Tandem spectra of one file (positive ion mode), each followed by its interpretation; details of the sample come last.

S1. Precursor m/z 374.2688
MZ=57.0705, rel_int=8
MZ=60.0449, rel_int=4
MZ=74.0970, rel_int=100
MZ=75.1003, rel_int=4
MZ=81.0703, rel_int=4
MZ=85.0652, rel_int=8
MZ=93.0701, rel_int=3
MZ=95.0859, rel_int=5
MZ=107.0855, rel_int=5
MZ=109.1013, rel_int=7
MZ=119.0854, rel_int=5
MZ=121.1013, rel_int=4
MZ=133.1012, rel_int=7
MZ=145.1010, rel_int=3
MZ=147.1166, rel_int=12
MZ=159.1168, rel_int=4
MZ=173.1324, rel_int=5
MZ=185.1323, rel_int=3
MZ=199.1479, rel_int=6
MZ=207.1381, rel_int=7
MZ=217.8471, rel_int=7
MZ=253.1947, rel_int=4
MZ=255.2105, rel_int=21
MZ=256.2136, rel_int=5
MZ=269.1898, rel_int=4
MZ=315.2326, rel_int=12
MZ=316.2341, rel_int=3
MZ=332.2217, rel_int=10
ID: C23H36NO3+; most likely C23H35NO3 as [M+H]+. No structure assigned. RT 7.1 min.
Fragment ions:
  332.2217 = C20H30NO3+ (loss of C3H6)
  315.2326 = C21H31O2+ (loss of C2H5NO)
  255.2105 = C19H27+
  253.1947 = C19H25+
  207.1381 = C13H19O2+
  199.1479 = C15H19+
  119.0854 = C9H11+
  109.1013 = C8H13+
  107.0855 = C8H11+
  95.0859 = C7H11+
  85.0652 = C5H9O+
  74.0970 = C4H12N+
  60.0449 = C2H6NO+
  57.0705 = C4H9+

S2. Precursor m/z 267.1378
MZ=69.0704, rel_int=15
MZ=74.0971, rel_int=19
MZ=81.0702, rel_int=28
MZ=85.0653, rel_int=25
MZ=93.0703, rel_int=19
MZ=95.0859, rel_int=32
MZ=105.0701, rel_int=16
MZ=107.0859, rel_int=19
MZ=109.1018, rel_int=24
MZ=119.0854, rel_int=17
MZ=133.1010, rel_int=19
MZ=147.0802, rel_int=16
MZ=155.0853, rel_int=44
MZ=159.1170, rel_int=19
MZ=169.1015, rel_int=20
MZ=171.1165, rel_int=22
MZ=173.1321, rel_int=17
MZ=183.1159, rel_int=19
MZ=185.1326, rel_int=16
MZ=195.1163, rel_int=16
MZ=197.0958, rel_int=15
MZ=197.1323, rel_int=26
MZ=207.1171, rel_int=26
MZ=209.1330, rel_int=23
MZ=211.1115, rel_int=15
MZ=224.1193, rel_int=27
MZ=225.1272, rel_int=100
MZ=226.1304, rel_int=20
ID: Ion formula C18H19O2+; adduct and structure open. RT 7.0 min.
Fragment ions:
  225.1272 = C16H17O+ (loss of C2H2O)
  224.1193 = C16H16O+•
  211.1115 = C15H15O+ (loss of C3H4O)
  209.1330 = C16H17+ (loss of C2H2O2)
  207.1171 = C16H15+ (loss of C2H4O2)
  197.1323 = C15H17+ (loss of C3H2O2)
  197.0958 = C14H13O+ (loss of C4H6O)
  195.1163 = C15H15+ (loss of C3H4O2)
  185.1326 = C14H17+ (loss of C4H2O2)
  171.1165 = C13H15+ (loss of C5H4O2)
  169.1015 = C13H13+ (loss of C5H6O2)
  155.0853 = C12H11+
  147.0802 = C10H11O+
  119.0854 = C9H11+
  109.1018 = C8H13+
  107.0859 = C8H11+
  105.0701 = C8H9+
  95.0859 = C7H11+
  93.0703 = C7H9+
  85.0653 = C5H9O+
  81.0702 = C6H9+
  69.0704 = C5H9+

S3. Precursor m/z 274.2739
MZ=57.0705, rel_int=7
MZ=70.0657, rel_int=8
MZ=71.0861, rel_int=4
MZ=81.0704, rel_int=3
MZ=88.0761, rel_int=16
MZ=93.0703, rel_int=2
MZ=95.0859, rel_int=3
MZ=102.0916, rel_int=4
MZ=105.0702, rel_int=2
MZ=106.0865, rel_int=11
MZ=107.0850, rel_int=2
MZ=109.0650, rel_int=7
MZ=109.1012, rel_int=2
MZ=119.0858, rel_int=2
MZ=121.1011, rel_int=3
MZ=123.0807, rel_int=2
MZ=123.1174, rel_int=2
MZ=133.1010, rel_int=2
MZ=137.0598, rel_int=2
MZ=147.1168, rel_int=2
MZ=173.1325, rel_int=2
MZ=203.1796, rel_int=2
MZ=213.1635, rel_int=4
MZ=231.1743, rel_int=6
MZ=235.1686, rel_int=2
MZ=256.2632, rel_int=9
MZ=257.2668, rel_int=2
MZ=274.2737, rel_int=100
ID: Ion formula C16H36NO2+; adduct and structure open. RT 6.9 min.
Fragment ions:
  274.2737 = C16H36NO2+ (precursor)
  256.2632 = C16H34NO+ (loss of H2O)
  109.1012 = C8H13+
  107.0850 = C8H11+
  95.0859 = C7H11+
  93.0703 = C7H9+
  81.0704 = C6H9+
  71.0861 = C5H11+
  57.0705 = C4H9+

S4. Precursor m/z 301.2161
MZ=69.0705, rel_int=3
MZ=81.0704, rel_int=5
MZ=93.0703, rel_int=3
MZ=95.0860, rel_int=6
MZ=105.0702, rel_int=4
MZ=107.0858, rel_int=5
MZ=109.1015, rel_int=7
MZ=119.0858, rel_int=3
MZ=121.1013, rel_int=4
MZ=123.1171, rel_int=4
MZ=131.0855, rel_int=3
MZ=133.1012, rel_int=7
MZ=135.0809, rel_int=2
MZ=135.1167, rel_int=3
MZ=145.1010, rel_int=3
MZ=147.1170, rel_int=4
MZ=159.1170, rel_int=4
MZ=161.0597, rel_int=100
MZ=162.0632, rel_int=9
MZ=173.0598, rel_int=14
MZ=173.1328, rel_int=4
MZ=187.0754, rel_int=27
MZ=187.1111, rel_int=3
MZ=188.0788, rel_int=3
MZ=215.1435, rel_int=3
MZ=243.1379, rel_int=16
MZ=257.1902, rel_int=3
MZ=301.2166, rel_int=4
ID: Ion formula C20H29O2+; adduct and structure open. RT 7.0 min.
Fragment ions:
  301.2166 = C20H29O2+ (precursor)
  243.1379 = C16H19O2+ (loss of C4H10)
  187.0754 = C12H11O2+
  173.0598 = C11H9O2+
  161.0597 = C10H9O2+
  109.1015 = C8H13+
  107.0858 = C8H11+
  105.0702 = C8H9+
  95.0860 = C7H11+
  81.0704 = C6H9+

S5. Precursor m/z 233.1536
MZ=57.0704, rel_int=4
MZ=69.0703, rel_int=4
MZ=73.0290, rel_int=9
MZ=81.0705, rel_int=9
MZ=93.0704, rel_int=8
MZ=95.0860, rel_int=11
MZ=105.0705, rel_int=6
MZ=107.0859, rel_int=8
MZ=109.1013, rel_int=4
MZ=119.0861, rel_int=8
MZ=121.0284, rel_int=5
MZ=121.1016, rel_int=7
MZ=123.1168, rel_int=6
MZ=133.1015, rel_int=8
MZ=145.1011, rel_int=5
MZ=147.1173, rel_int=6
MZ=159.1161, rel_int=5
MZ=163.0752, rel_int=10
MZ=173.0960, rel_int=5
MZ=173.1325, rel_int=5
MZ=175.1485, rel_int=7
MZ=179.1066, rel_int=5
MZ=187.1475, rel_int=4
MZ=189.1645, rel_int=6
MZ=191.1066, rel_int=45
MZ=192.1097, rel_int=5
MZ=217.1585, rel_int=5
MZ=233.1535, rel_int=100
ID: Ion formula C15H21O2+; adduct and structure open. RT 7.0 min.
Fragment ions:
  233.1535 = C15H21O2+ (precursor)
  191.1066 = C12H15O2+ (loss of C3H6)
  189.1645 = C14H21+ (loss of CO2)
  187.1475 = C14H19+ (loss of CH2O2)
  179.1066 = C11H15O2+ (loss of C4H6)
  175.1485 = C13H19+ (loss of C2H2O2)
  173.0960 = C12H13O+ (loss of C3H8O)
  163.0752 = C10H11O2+ (loss of C5H10)
  121.0284 = C7H5O2+
  119.0861 = C9H11+
  109.1013 = C8H13+
  107.0859 = C8H11+
  105.0705 = C8H9+
  95.0860 = C7H11+
  93.0704 = C7H9+
  81.0705 = C6H9+
  73.0290 = C3H5O2+
  69.0703 = C5H9+
  57.0704 = C4H9+

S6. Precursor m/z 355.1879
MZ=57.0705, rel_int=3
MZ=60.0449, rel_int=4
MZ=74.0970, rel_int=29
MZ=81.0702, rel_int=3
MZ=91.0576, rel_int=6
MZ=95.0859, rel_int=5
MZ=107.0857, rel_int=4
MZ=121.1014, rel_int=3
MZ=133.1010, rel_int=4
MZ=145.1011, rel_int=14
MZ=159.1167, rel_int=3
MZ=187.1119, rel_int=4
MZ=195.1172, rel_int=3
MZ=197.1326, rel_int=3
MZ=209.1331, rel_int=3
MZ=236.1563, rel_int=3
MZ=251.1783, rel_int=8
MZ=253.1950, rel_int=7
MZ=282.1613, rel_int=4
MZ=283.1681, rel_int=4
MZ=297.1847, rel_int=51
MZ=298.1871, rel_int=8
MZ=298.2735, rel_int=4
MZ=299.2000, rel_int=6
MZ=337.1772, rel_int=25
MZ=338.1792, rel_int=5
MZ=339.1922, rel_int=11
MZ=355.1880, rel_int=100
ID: C20H28NaO4+; most likely C20H28O4 as [M+Na]+. No structure assigned. RT 7.0 min.
Fragment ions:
  355.1880 = C20H28NaO4+ (precursor)
  337.1772 = C20H26NaO3+ (loss of H2O)
  297.1847 = C20H25O2+ (loss of H3NaO2)
  283.1681 = C17H24NaO2+ (loss of C3H4O2)
  253.1950 = C19H25+
  209.1331 = C16H17+
  197.1326 = C15H17+
  195.1172 = C15H15+
  187.1119 = C13H15O+
  107.0857 = C8H11+
  95.0859 = C7H11+
  81.0702 = C6H9+
  57.0705 = C4H9+

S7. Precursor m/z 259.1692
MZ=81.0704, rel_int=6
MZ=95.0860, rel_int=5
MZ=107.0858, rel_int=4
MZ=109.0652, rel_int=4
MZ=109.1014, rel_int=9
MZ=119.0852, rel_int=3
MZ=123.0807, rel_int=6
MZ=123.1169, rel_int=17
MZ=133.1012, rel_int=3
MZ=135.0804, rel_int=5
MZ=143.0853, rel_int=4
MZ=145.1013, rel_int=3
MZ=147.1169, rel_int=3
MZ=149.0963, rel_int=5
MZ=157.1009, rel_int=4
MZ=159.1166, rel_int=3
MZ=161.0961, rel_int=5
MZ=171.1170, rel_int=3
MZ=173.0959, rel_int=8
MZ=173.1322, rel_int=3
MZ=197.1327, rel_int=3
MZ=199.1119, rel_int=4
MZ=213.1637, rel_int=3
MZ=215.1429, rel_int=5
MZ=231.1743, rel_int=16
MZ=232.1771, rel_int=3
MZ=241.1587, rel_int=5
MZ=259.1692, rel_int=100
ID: Ion formula C17H23O2+; adduct and structure open. RT 7.0 min.
Fragment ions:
  259.1692 = C17H23O2+ (precursor)
  241.1587 = C17H21O+ (loss of H2O)
  231.1743 = C16H23O+ (loss of CO)
  215.1429 = C15H19O+ (loss of C2H4O)
  213.1637 = C16H21+ (loss of CH2O2)
  199.1119 = C14H15O+ (loss of C3H8O)
  197.1327 = C15H17+ (loss of C2H6O2)
  173.0959 = C12H13O+ (loss of C5H10O)
  171.1170 = C13H15+ (loss of C4H8O2)
  161.0961 = C11H13O+ (loss of C6H10O)
  157.1009 = C12H13+
  149.0963 = C10H13O+
  143.0853 = C11H11+
  135.0804 = C9H11O+
  123.0807 = C8H11O+
  119.0852 = C9H11+
  109.1014 = C8H13+
  109.0652 = C7H9O+
  107.0858 = C8H11+
  95.0860 = C7H11+
  81.0704 = C6H9+

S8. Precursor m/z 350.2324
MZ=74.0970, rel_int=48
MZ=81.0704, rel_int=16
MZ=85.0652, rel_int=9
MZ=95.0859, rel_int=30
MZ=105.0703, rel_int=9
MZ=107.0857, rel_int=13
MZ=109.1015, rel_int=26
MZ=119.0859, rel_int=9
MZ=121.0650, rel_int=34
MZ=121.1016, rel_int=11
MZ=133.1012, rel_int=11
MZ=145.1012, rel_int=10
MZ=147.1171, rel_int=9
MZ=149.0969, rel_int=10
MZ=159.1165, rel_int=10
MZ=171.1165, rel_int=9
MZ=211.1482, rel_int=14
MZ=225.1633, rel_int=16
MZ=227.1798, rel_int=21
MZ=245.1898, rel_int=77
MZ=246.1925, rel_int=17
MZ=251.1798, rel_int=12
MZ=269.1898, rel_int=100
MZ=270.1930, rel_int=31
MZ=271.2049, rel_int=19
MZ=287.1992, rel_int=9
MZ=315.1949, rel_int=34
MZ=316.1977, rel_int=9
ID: Ion formula C20H32NO4+; adduct and structure open. RT 7.0 min.
Fragment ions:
  269.1898 = C19H25O+ (loss of CH7NO3)
  251.1798 = C19H23+ (loss of CH9NO4)
  245.1898 = C17H25O+
  227.1798 = C17H23+
  225.1633 = C17H21+
  171.1165 = C13H15+
  149.0969 = C10H13O+
  121.0650 = C8H9O+
  119.0859 = C9H11+
  109.1015 = C8H13+
  107.0857 = C8H11+
  105.0703 = C8H9+
  95.0859 = C7H11+
  85.0652 = C5H9O+
  81.0704 = C6H9+

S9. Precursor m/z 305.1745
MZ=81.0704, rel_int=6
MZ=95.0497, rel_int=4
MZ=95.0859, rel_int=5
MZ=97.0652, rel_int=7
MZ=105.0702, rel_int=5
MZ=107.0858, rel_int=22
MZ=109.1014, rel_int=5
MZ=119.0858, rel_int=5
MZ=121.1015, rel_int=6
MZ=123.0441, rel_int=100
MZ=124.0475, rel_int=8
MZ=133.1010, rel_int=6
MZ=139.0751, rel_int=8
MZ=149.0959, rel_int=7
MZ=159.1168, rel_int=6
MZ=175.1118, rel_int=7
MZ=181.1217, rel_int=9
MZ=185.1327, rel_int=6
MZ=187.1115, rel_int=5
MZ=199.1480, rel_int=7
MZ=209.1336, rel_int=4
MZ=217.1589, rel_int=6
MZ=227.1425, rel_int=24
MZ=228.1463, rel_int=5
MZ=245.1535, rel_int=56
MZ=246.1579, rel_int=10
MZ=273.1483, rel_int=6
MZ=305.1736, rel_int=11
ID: Ion formula C18H25O4+; adduct and structure open. RT 7.0 min.
Fragment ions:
  305.1736 = C18H25O4+ (precursor)
  273.1483 = C17H21O3+ (loss of CH4O)
  245.1535 = C16H21O2+ (loss of C2H4O2)
  227.1425 = C16H19O+ (loss of C2H6O3)
  217.1589 = C15H21O+ (loss of C3H4O3)
  199.1480 = C15H19+
  187.1115 = C13H15O+
  185.1327 = C14H17+
  181.1217 = C11H17O2+
  175.1118 = C12H15O+
  149.0959 = C10H13O+
  139.0751 = C8H11O2+
  123.0441 = C7H7O2+
  119.0858 = C9H11+
  109.1014 = C8H13+
  107.0858 = C8H11+
  105.0702 = C8H9+
  97.0652 = C6H9O+
  95.0859 = C7H11+
  81.0704 = C6H9+

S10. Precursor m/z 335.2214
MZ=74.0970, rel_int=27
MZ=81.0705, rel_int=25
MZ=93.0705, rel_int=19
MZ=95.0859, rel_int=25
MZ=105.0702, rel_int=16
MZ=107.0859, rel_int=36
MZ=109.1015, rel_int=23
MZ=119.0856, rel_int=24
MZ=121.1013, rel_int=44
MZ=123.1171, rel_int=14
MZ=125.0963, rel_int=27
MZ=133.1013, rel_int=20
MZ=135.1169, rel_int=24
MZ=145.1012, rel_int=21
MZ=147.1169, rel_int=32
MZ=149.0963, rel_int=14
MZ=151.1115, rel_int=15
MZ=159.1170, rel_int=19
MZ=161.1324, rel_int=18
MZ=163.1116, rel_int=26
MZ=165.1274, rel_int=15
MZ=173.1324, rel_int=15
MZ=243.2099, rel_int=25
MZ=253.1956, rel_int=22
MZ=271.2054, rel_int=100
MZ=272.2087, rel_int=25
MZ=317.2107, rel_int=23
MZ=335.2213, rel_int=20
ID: C20H31O4+; most likely C20H30O4 as [M+H]+. No structure assigned. RT 7.1 min.
Chance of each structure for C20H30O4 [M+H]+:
  0.12 C=CC1(C)CC(O)C2(CCC3C(C)(C(=O)O)CCCC3(C)C2=O)C1
  0.10 CC1(C(=O)O)CCCC2(C)C3CCC4CC3(CCC12)CC4C(=O)O
  0.05 Agathic acid, C=C1CCC2C(C)(C(=O)O)CCCC2(C)C1CCC(C)=CC(=O)O
  0.04 CC12CCC3C4(C)CCCC(C)(C(=O)O)C4CCC3(C1)C(O)C2=O
  0.04 CC1C(=O)C23CCC4C(C)(C(=O)O)CCCC4(C)C2(O)CCC1C3
  0.65 other
Fragment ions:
  335.2213 = C20H31O4+ (precursor)
  317.2107 = C20H29O3+ (loss of H2O)
  271.2054 = C19H27O+ (loss of CH2O2 + H2O)
  253.1956 = C19H25+ (loss of CH6O4)
  165.1274 = C11H17O+
  163.1116 = C11H15O+
  161.1324 = C12H17+
  151.1115 = C10H15O+
  149.0963 = C10H13O+
  125.0963 = C8H13O+
  119.0856 = C9H11+
  109.1015 = C8H13+
  107.0859 = C8H11+
  105.0702 = C8H9+
  95.0859 = C7H11+
  93.0705 = C7H9+
  81.0705 = C6H9+

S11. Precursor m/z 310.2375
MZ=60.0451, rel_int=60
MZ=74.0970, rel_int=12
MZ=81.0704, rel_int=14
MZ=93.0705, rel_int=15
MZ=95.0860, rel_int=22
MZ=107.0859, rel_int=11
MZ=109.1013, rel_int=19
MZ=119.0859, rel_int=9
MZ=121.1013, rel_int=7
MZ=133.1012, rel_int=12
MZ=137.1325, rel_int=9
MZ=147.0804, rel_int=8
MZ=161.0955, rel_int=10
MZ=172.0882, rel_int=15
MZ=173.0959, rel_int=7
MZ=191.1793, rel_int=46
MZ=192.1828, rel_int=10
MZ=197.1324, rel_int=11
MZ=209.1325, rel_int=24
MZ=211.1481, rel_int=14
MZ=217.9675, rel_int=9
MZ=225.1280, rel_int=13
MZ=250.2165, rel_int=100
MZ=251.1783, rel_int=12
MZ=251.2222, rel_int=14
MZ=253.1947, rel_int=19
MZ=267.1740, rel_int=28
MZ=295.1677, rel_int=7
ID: Ion formula C18H32NO3+; adduct and structure open. RT 7.0 min.
Fragment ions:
  250.2165 = C16H28NO+ (loss of C2H4O2)
  211.1481 = C16H19+ (loss of C2H13NO3)
  197.1324 = C15H17+
  191.1793 = C14H23+
  161.0955 = C11H13O+
  147.0804 = C10H11O+
  137.1325 = C10H17+
  119.0859 = C9H11+
  109.1013 = C8H13+
  107.0859 = C8H11+
  95.0860 = C7H11+
  93.0705 = C7H9+
  81.0704 = C6H9+
  74.0970 = C4H12N+
  60.0451 = C2H6NO+

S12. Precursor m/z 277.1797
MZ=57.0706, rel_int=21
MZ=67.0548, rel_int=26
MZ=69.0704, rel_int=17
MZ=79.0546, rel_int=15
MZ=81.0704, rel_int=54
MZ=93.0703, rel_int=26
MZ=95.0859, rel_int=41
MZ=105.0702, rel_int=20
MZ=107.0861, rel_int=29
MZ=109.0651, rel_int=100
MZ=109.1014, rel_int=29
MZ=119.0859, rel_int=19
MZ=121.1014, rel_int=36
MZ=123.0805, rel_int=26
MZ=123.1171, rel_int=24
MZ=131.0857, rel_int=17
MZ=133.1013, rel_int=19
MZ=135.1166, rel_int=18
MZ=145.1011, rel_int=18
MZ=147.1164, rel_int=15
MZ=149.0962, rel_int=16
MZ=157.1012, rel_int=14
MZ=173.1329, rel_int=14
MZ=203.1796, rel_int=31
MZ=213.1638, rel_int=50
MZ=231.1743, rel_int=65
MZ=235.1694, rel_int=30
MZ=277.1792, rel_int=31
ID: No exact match. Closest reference: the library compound, C=C1CCC2C(C)(C(=O)O)CCCC2(C)C1CCC(=CCO)CO ([M+H-H2O]+ 319.2268), shifted by -42.0470 (-C3H6). (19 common, 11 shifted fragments) Ion formula C17H25O3+. The formula is firmer than the structure. RT 6.9 min.
Fragment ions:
  277.1792 = C17H25O3+ (precursor)
  231.1743 = C16H23O+ (loss of CH2O2)
  213.1638 = C16H21+ (loss of CH2O2 + H2O)
  157.1012 = C12H13+
  149.0962 = C10H13O+
  123.0805 = C8H11O+
  119.0859 = C9H11+
  109.1014 = C8H13+
  109.0651 = C7H9O+
  107.0861 = C8H11+
  105.0702 = C8H9+
  95.0859 = C7H11+
  93.0703 = C7H9+
  81.0704 = C6H9+
  79.0546 = C6H7+
  67.0548 = C5H7+

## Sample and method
Source given for the study: environmental samples
MS platform: Q Exactive HF
Preparation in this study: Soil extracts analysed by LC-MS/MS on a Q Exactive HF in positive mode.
Method: positive mode LC-MS/MS, Q Exactive HF
Setting: forest
Material: forest soil
Study: Tuebingen Forest Soil Meta-Metabolome
Repository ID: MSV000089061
